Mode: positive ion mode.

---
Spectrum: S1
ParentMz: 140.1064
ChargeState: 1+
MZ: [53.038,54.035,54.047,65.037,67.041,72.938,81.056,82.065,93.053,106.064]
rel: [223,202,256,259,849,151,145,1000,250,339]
assignment: ["C4H5+ (loss of C4H9NO)","C3H4N+ (loss of C5H10O)",null,"C5H5+ (loss of C3H9NO)",null,null,null,"C5H8N+ (loss of C3H6O)",null,"C7H8N+ (loss of CH6O)"]
Assignment: Ion C8H14NO+, likely [M+H]+ of C8H13NO; structure open. Estimated probability 0.95. Eluted at 0.7 min.
Candidates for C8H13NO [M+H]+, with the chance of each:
  1-oxido-1-prop-2-ynylpiperidin-1-ium, C#CC[N+]1([O-])CCCCC1 9%
  1-but-3-ynyl-3-methylazetidin-3-ol, C#CCCN1CC(C)(O)C1 8%
  CC1OC1C1=NCCCC1 (in silico) 4%
  CC=CC1=NCCC(O)C1 (in silico) 3%
  something else 76%

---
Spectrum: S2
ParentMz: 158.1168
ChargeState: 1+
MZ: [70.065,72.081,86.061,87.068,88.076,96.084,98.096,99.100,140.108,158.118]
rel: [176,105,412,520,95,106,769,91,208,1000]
assignment: ["C4H8N+ (loss of C4H8O2)","C4H10N+ (loss of C4H6O2)","C4H8NO+ (loss of C4H8O)",null,"C4H10NO+ (loss of C4H6O)",null,"C6H12N+ (loss of C2H4O2)",null,"C8H14NO+ (loss of H2O)","precursor"]
Assignment: Ion C8H16NO2+, likely [M+H]+ of C8H15NO2; structure open. Estimated probability 0.74. Eluted at 0.7 min.

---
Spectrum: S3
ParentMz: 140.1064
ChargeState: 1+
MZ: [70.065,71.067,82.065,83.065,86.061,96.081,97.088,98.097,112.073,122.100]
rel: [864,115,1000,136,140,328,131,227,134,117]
assignment: ["C4H8N+ (loss of C4H6O)",null,"C5H8N+ (loss of C3H6O)",null,"C4H8NO+ (loss of C4H6)","C6H10N+ (loss of C2H4O)",null,"C6H12N+ (loss of C2H2O)",null,null]
Assignment: Composition C8H14NO+; not identified further. Estimated probability 0.99. Eluted at 0.7 min.

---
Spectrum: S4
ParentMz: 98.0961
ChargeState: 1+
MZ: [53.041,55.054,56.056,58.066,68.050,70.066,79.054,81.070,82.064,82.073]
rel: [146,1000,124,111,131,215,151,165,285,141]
assignment: [null,"C4H7+ (loss of C2H5N)",null,"C3H8N+ (loss of C3H4)","C4H6N+ (loss of C2H6)","C4H8N+ (loss of C2H4)",null,"C6H9+ (loss of NH3)","C5H8N+ (loss of CH4)",null]
Assignment: Composition C6H12N+; not identified further. Estimated probability 1.00. Eluted at 0.7 min.

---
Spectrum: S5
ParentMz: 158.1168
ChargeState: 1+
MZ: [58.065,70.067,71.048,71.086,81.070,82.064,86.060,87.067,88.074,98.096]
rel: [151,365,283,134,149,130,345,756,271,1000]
assignment: ["C3H8N+",null,"C4H7O+ (loss of C4H9NO)","C5H11+ (loss of C3H5NO2)","C6H9+ (loss of C2H7NO2)","C5H8N+ (loss of C3H8O2)","C4H8NO+ (loss of C4H8O)",null,null,"C6H12N+ (loss of C2H4O2)"]
Assignment: Ion C8H16NO2+, likely [M+H]+ of C8H15NO2; structure open. Estimated probability 0.92. Eluted at 0.7 min.

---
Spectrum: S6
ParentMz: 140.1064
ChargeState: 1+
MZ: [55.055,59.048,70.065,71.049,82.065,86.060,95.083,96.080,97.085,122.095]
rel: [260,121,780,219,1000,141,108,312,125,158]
assignment: ["C4H7+ (loss of C4H7NO)","C3H7O+ (loss of C5H7N)","C4H8N+ (loss of C4H6O)","C4H7O+ (loss of C4H7N)","C5H8N+ (loss of C3H6O)","C4H8NO+ (loss of C4H6)",null,"C6H10N+ (loss of C2H4O)",null,"C8H12N+ (loss of H2O)"]
Assignment: Composition C8H14NO+; not identified further. Estimated probability 0.99. Eluted at 0.7 min.

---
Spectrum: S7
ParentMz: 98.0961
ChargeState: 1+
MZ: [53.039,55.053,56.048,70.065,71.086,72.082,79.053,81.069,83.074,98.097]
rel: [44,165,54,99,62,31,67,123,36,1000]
assignment: ["C4H5+ (loss of C2H7N)","C4H7+ (loss of C2H5N)","C3H6N+ (loss of C3H6)","C4H8N+ (loss of C2H4)","C5H11+ (loss of HCN)","C4H10N+ (loss of C2H2)",null,"C6H9+ (loss of NH3)",null,"precursor"]
Assignment: Composition C6H12N+; not identified further. Estimated probability 1.00. Eluted at 0.7 min.

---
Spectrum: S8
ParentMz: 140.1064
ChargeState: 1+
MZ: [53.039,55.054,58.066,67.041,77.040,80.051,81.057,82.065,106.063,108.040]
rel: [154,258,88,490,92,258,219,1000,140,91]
assignment: ["C4H5+ (loss of C4H9NO)","C4H7+ (loss of C4H7NO)","C3H8N+ (loss of C5H6O)",null,"C6H5+ (loss of C2H9NO)",null,null,"C5H8N+ (loss of C3H6O)",null,null]
Assignment: Ion C8H14NO+, likely [M+H]+ of C8H13NO; structure open. Estimated probability 0.94. Eluted at 0.7 min.

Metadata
Organism or sample type: Antarctic bacteria
MS platform: Agilent QTOF
Medium: YES
Treatment: sodium nitroprusside (SNP)
Project: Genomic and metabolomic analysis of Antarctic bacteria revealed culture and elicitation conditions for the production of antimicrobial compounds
Keywords: Metabolome, Antarctic, Bacteria
